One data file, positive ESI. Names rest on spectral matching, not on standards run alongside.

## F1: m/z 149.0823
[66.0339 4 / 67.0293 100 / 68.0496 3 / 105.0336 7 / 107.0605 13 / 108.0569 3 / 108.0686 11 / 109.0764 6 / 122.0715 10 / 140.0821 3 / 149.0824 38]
Composition C7H9N4+; not identified further. Estimated probability 1.00. Retention 625 s.

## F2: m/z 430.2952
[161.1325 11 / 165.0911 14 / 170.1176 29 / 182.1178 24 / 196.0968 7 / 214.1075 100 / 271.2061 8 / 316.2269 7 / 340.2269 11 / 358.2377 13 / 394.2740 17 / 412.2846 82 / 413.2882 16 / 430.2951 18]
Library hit: CCC(C)c1c(O)c(C(=O)C2C3C(C)CC(C)CC3C=CC2C2(C)OC2C)c(O)n1C; C26H39NO4; [M+H]+. Retention 625 s.

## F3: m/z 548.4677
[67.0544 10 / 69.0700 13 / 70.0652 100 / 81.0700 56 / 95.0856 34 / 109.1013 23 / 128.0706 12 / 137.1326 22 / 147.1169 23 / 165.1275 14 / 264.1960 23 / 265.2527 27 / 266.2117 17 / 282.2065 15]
Fragments: 81.0700 C6H9+, 70.0652 C4H8N+. Composition C34H62NO4+; not identified further. Estimated probability 0.95. Retention 626 s.

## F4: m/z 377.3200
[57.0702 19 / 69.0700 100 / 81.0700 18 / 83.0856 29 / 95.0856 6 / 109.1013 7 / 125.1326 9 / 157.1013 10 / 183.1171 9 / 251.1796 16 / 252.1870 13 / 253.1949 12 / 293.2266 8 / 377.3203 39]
Fragment formulas: 83.0856 C6H11+, 69.0700 C5H9+. Composition C28H41+; not identified further. Class: Steroids and steroid derivatives. Estimated probability 1.00. Retention 626 s.

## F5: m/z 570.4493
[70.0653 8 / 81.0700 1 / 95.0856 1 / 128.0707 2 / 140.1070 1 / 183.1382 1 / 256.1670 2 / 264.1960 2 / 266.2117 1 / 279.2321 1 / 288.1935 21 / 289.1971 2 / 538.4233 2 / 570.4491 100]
Composition C34H61NNaO4+; not identified further. Another ion of the same compound would help confirm this. Estimated probability 0.94. Retention 626 s.

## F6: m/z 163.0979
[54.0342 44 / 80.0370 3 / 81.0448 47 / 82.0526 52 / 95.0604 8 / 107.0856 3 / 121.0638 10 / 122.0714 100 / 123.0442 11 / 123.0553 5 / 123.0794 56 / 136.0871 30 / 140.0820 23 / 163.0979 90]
Fragments: 136.0871 C7H10N3+, 122.0714 C6H8N3+, 95.0604 C5H7N2+, 81.0448 C4H5N2+, 54.0342 C3H4N+. Composition C8H11N4+; not identified further. Estimated probability 1.00. Retention 627 s.

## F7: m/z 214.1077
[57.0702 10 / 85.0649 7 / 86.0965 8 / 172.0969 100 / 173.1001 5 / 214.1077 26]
Assigned ions: 172.0969 C8H14NO3+, 57.0702 C4H9+. Composition C10H16NO4+; not identified further. Estimated probability 1.00. Retention 627 s.

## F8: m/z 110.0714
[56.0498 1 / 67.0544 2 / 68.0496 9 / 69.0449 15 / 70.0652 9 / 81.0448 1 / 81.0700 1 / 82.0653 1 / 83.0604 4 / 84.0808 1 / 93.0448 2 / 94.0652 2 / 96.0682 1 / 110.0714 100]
Composition C5H8N3+; not identified further. Estimated probability 1.00. Retention 627 s.

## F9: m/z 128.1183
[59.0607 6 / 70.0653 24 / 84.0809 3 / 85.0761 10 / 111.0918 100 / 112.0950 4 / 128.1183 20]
Composition C6H14N3+; not identified further. Estimated probability 1.00. Retention 627 s.
Candidates for C6H13N3 [M+H]+, with the chance of each: 2-(2-methyl-4,5-dihydroimidazol-1-yl)ethanamine, CC1=NCCN1CCN: 0.10; not listed: 0.90

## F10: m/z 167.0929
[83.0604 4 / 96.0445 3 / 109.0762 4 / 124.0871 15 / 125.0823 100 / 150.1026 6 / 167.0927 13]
C7H11N4O+; most likely C7H10N4O as [M+H]+. No structure assigned. Class: Organonitrogen compounds. Estimated probability 0.94. Retention 628 s.
Candidates for C7H10N4O [M+H]+, with the chance of each: CC(=O)Nc1nc(C)nc(C)n1 (in silico): 0.06; CC(=O)Nc1nnc(C)c(C)n1 (in silico): 0.05; N-[6-(methylamino)pyrimidin-4-yl]acetamide, CNc1cc(NC(C)=O)ncn1: 0.04; not listed: 0.85

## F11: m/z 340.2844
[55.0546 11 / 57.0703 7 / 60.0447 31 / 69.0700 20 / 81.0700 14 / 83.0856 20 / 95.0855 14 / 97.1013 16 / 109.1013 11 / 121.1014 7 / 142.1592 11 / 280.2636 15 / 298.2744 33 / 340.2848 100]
Composition C20H38NO3+; not identified further. Estimated probability 1.00. Retention 629 s.

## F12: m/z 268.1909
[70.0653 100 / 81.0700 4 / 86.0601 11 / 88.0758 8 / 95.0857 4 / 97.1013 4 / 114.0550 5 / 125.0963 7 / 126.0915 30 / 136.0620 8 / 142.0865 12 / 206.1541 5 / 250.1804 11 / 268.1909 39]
Composition C15H26NO3+; not identified further. Estimated probability 1.00. Retention 630 s.
Candidates for C15H25NO3 [M+H]+, with the chance of each: 1-(2-hydroxypyrrolidin-1-yl)-2-methyldec-8-ene-1,3-dione, CC=CCCCCC(=O)C(C)C(=O)N1CCCC1O: 0.08; CC=CC(O)CCCC1OC2CCCN2C(=O)C1C: 0.04; not listed: 0.88

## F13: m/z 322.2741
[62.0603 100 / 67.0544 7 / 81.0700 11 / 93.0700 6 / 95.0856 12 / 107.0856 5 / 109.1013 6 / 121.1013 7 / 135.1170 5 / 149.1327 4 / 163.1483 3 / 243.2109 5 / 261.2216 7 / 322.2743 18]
Composition C20H36NO2+; not identified further. Class: Organonitrogen compounds. Estimated probability 1.00. Retention 630 s.

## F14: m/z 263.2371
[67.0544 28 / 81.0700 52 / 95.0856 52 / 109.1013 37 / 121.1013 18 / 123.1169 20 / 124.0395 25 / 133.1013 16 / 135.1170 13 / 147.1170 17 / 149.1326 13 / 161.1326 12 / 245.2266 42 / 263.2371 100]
Composition C18H31O+; not identified further. Class: Fatty Acyls. Estimated probability 1.00. Retention 630 s.

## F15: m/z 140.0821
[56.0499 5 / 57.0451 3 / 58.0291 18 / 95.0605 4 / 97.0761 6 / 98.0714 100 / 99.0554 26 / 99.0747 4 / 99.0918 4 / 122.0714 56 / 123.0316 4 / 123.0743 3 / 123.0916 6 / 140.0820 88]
Fragment formulas: 122.0714 C6H8N3+, 99.0554 C4H7N2O+, 98.0714 C4H8N3+, 97.0761 C5H9N2+, 58.0291 C2H4NO+, 56.0499 C3H6N+. Composition C6H10N3O+; not identified further. Estimated probability 0.99. Retention 630 s.

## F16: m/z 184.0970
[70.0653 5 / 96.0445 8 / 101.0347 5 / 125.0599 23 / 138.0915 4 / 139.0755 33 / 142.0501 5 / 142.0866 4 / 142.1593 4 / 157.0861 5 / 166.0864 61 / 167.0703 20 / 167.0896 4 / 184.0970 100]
Peaks explained: 167.0703 C9H11O3+, 166.0864 C9H12NO2+, 139.0755 C8H11O2+, 125.0599 C7H9O2+. C9H14NO3+; most likely C9H13NO3 as [M+H]+. No structure assigned. Estimated probability 0.79. Retention 632 s.
Candidates for C9H13NO3 [M+H]+, with the chance of each: 3-Aipta, CC(=O)C1=C(O)C(C(C)C)NC1=O: 0.16; not listed: 0.84

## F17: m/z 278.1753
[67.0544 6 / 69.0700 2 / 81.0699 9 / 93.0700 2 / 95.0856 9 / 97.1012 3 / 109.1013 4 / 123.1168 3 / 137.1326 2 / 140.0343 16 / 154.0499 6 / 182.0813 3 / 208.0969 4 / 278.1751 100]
C16H24NO3+; most likely C16H23NO3 as [M+H]+. No structure assigned. Estimated probability 0.90. Retention 632 s.
Candidates for C16H23NO3 [M+H]+, with the chance of each: Cordypyridone B, C=CC1(C)CC(C)CC(C)C1c1c(O)ccn(O)c1=O: 0.33; CC1CC(C)C2c3c(ccn(O)c3=O)OC(C)C2(C)C1: 0.16; C=CCC1CC(C)CC(C)C1c1c(O)ccn(O)c1=O: 0.12; Hypocrellutin A, CC1CC(C)C2c3c(ccn(O)c3=O)OC(C)(C1)C2C: 0.10; not listed: 0.29

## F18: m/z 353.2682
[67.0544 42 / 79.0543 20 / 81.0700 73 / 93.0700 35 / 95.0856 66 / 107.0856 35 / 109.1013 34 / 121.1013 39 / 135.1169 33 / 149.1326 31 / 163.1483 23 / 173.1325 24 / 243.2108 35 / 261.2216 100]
Composition C21H37O4+; not identified further. Class: Fatty Acyls. Estimated probability 1.00. Retention 632 s.

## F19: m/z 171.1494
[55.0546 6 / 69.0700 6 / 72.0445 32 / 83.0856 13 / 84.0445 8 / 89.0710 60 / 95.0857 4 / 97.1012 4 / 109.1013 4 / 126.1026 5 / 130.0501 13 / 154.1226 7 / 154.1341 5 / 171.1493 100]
C9H19N2O+; most likely C9H18N2O as [M+H]+. No structure assigned. Estimated probability 0.91. Retention 633 s.
Candidates for C9H18N2O [M+H]+, with the chance of each: 3-Cyclohexyl-1,1-dimethylurea, CN(C)C(=O)NC1CCCCC1: 0.14; not listed: 0.86

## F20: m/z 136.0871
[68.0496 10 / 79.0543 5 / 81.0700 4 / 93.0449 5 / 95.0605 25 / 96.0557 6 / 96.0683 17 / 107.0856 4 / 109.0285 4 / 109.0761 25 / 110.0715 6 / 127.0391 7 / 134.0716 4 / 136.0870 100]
Composition C7H10N3+; not identified further. Estimated probability 1.00. Retention 633 s.

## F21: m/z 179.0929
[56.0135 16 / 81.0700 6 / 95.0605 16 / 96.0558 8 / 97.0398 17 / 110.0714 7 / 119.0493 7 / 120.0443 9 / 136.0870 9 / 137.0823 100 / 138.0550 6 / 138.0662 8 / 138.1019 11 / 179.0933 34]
Fragment formulas: 137.0823 C6H9N4+, 97.0398 C4H5N2O+. Composition C8H11N4O+; not identified further. Estimated probability 0.97. Retention 634 s.

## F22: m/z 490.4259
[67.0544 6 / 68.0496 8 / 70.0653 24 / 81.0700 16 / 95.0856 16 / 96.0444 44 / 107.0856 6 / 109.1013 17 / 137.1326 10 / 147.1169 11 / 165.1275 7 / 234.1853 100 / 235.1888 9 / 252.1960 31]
Composition C31H56NO3+; not identified further. Estimated probability 0.95. Retention 635 s.

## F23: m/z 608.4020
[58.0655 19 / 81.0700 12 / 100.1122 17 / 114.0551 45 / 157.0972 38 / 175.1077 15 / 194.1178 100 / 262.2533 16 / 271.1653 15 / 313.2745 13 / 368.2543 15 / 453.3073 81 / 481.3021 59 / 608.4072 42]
C31H54N5O7+; most likely C31H53N5O7 as [M+H]+. No structure assigned. Class: Peptidomimetics. Estimated probability 0.98. Retention 636 s.
Candidates for C31H53N5O7 [M+H]+, with the chance of each: CCC(C)C1NC(=O)C2CCCN2C(=O)C(C(C)CC)OC(=O)CCNC(=O)C(C)N(C)C(=O)C(C(C)CC)N(C)C1=O: 0.07; CCC(C)C1N=C(O)C2CCCN2C(=O)C(CC(C)C)OC(=O)CCN=C(O)C(C)N(C)C(=O)C(C(C)CC)N(C)C1=O: 0.06; not listed: 0.87

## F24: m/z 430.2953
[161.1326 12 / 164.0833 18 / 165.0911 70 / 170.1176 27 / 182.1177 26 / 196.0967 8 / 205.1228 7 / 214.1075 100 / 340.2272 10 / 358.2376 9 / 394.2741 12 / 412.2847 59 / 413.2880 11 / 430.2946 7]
[M+H]+ of C26H39NO4; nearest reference CCC(C)c1c(O)c(C(=O)C2C3C(C)CC(C)CC3C=CC2C2(C)OC2C)c(O)n1C, or a close isomer. Retention 636 s.

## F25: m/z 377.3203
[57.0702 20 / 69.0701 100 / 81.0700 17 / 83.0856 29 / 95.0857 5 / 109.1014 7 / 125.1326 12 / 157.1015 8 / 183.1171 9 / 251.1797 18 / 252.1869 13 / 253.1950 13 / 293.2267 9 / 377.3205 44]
Fragments: 253.1950 C19H25+, 251.1797 C19H23+, 83.0856 C6H11+, 81.0700 C6H9+, 69.0701 C5H9+, 57.0702 C4H9+. Composition C28H41+; not identified further. Class: Steroids and steroid derivatives. Estimated probability 1.00. Retention 637 s.

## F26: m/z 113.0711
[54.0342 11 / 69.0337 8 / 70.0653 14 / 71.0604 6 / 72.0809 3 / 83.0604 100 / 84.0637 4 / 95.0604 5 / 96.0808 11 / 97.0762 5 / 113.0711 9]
Composition C5H9N2O+; not identified further. Estimated probability 1.00. Retention 638 s.

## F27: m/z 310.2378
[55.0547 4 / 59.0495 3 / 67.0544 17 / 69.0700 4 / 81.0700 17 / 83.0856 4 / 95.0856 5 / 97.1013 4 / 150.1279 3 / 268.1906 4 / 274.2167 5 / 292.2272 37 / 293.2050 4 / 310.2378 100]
Peaks explained: 292.2272 C18H30NO2+, 67.0544 C5H7+. Composition C18H32NO3+; not identified further. Estimated probability 1.00. Retention 638 s.

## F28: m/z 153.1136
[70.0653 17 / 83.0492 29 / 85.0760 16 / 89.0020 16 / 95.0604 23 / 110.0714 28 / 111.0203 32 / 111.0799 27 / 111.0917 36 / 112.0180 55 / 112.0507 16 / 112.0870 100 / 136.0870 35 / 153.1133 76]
Composition C7H13N4+; not identified further. Estimated probability 0.97. Retention 639 s.

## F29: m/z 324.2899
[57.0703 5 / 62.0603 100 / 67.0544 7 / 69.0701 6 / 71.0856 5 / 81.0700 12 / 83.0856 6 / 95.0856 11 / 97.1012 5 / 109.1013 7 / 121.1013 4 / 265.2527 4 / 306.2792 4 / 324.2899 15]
Fragments: 95.0856 C7H11+, 81.0700 C6H9+, 62.0603 C2H8NO+. Composition C20H38NO2+; not identified further. Class: Organonitrogen compounds. Estimated probability 1.00. Retention 640 s.

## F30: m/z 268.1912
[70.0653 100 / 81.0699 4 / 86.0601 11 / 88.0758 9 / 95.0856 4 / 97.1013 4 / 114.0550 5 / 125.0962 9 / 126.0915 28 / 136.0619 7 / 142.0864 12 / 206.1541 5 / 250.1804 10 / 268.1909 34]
Fragment formulas: 126.0915 C7H12NO+, 70.0653 C4H8N+. Composition C15H26NO3+; not identified further. Estimated probability 1.00. Retention 640 s.
Candidates for C15H25NO3 [M+H]+, with the chance of each: 1-(2-hydroxypyrrolidin-1-yl)-2-methyldec-8-ene-1,3-dione, CC=CCCCCC(=O)C(C)C(=O)N1CCCC1O: 0.08; CC=CC(O)CCCC1OC2CCCN2C(=O)C1C: 0.04; not listed: 0.88

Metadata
Species named by the depositors: Alternaria
Mass spectrometer: Q Exactive
Material: fungal culture extract
Method: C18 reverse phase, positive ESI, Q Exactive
Extract: ethyl acetate
Time: 3 weeks
Title: Chemical and Genetic Fungal Diversity
